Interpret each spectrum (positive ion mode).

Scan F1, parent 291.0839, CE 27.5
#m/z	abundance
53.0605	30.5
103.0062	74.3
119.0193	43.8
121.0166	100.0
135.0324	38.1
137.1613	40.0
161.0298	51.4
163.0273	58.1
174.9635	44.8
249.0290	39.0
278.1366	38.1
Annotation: No annotation.

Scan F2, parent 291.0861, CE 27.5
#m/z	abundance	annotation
55.0187	1.7	C3H3O+
65.0394	1.2	C5H5+
68.9979	2.2	C3HO2+
83.0498	1.2	C5H7O+
91.0548	2.1	C7H7+
93.0340	1.4	C6H5O+
95.0496	2.6	C6H7O+
111.0443	3.5	C6H7O2+
115.0545	1.4	C9H7+
119.0495	5.5	C8H7O+
123.0443	68.4	C7H7O2+
124.0478	1.3
133.0652	1.2	C9H9O+
139.0389	100.0	C7H7O3+
140.0424	1.3
143.0490	2.8	C10H7O+
147.0441	23.8	C9H7O2+
151.0392	2.2	C8H7O3+
161.0598	9.1	C10H9O2+
163.0395	1.4	C9H7O3+
165.0548	13.8	C9H9O3+
169.0497	1.6	C8H9O4+
177.0545	1.1	C10H9O3+
179.0701	3.7	C10H11O3+
189.0547	2.1	C11H9O3+
207.0653	7.6	C11H11O4+ (loss of C4H4O2)
249.0757	1.4	C13H13O5+ (loss of C2H2O)
291.0862	4.4	precursor
Annotation: epicatechin, C15H14O6, [M+H]+, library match (level 2). SMILES Oc1cc(O)c2c(c1)OC(c1ccc(O)c(O)c1)C(O)C2 Could also be 3`,4,4`,5,7-Pentahydroxyflavan (Oc1cc(O)c2c(c1)OC(c1ccc(O)c(O)c1)CC2O). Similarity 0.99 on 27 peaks.

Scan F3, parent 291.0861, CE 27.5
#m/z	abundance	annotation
55.0188	1.6	C3H3O+
65.0395	1.3	C5H5+
67.0551	1.2	C5H7+
68.9979	1.8	C3HO2+
91.0548	2.4	C7H7+
93.0340	1.4	C6H5O+
95.0499	2.9	C6H7O+
111.0443	2.5	C6H7O2+
115.0544	1.3	C9H7+
119.0495	5.9	C8H7O+
123.0443	66.6	C7H7O2+
124.0473	1.7
139.0390	100.0	C7H7O3+
140.0427	2.0
143.0495	3.0	C10H7O+
147.0441	20.5	C9H7O2+
151.0392	2.6	C8H7O3+
161.0598	8.4	C10H9O2+
163.0393	2.2	C9H7O3+
165.0548	13.3	C9H9O3+
169.0495	1.5	C8H9O4+
177.0546	1.3	C10H9O3+
179.0701	2.7	C10H11O3+
189.0548	1.8	C11H9O3+
207.0654	6.6	C11H11O4+ (loss of C4H4O2)
249.0755	1.4	C13H13O5+ (loss of C2H2O)
273.0769	1.5	C15H13O5+ (loss of H2O)
291.0865	4.5	precursor
Annotation: Neutral formula C15H14O6 ([M+H]+); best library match epicatechin, SMILES Oc1cc(O)cc2c1CC(O)C(c1ccc(O)c(O)c1)O2. The spectrum does not separate it from 3`,4,4`,5,7-Pentahydroxyflavan (Oc1cc(O)c2c(c1)OC(c1ccc(O)c(O)c1)CC2O).

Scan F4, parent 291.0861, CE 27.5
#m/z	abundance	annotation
55.0187	1.4	C3H3O+
65.0394	1.2	C5H5+
67.0550	1.2	C5H7+
68.9978	2.8	C3HO2+
83.0499	1.7	C5H7O+
91.0548	1.9	C7H7+
93.0340	1.1	C6H5O+
95.0497	3.0	C6H7O+
111.0443	2.8	C6H7O2+
119.0495	6.6	C8H7O+
123.0443	69.7	C7H7O2+
124.0479	1.2
137.0233	1.2	C7H5O3+
139.0390	100.0	C7H7O3+
140.0425	1.4
143.0489	3.2	C10H7O+
147.0440	21.2	C9H7O2+
151.0388	2.8	C8H7O3+
161.0598	8.1	C10H9O2+
163.0391	2.2	C9H7O3+
165.0548	14.4	C9H9O3+
169.0496	1.3	C8H9O4+
179.0700	2.5	C10H11O3+
189.0543	2.1	C11H9O3+
207.0651	5.8	C11H11O4+ (loss of C4H4O2)
249.0753	1.3	C13H13O5+ (loss of C2H2O)
273.0755	1.5	C15H13O5+ (loss of H2O)
291.0865	4.1	precursor
Annotation: C15H14O6, seen as [M+H]+. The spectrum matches epicatechin, Oc1cc(O)c2c(c1)OC(c1ccc(O)c(O)c1)C(O)C2 (MSI level 2). The isomer 3`,4,4`,5,7-Pentahydroxyflavan (Oc1cc(O)c2c(c1)OC(c1ccc(O)c(O)c1)CC2O) fits about as well. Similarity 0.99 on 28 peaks.

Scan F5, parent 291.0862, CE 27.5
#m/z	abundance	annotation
55.0187	1.4	C3H3O+
67.0552	1.5	C5H7+
68.9978	1.8	C3HO2+
83.0498	1.3	C5H7O+
91.0549	2.1	C7H7+
93.0339	1.5	C6H5O+
95.0497	3.1	C6H7O+
111.0444	3.1	C6H7O2+
119.0494	5.7	C8H7O+
123.0443	69.5	C7H7O2+
124.0476	1.5
127.0394	1.4	C6H7O3+
133.0648	1.2	C9H9O+
139.0390	100.0	C7H7O3+
140.0421	2.1
143.0490	3.1	C10H7O+
147.0441	21.8	C9H7O2+
151.0391	2.6	C8H7O3+
161.0597	8.5	C10H9O2+
163.0390	1.9	C9H7O3+
165.0547	14.6	C9H9O3+
169.0495	1.9	C8H9O4+
179.0701	3.1	C10H11O3+
189.0546	2.3	C11H9O3+
207.0651	6.8	C11H11O4+ (loss of C4H4O2)
249.0755	1.6	C13H13O5+ (loss of C2H2O)
273.0759	1.2	C15H13O5+ (loss of H2O)
291.0859	5.2	precursor
Annotation: Level 2: epicatechin | C15H14O6 | [M+H]+ | c1cc(O)c(O)cc1C1Oc2cc(O)cc(O)c2CC1O Alternative with the same formula: 3`,4,4`,5,7-Pentahydroxyflavan (Oc1cc(O)c2c(c1)OC(c1ccc(O)c(O)c1)CC2O). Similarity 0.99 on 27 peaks.

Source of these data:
Organism listed for the study: Schisandra chinensis
Instrument: Q Exactive
Dataset: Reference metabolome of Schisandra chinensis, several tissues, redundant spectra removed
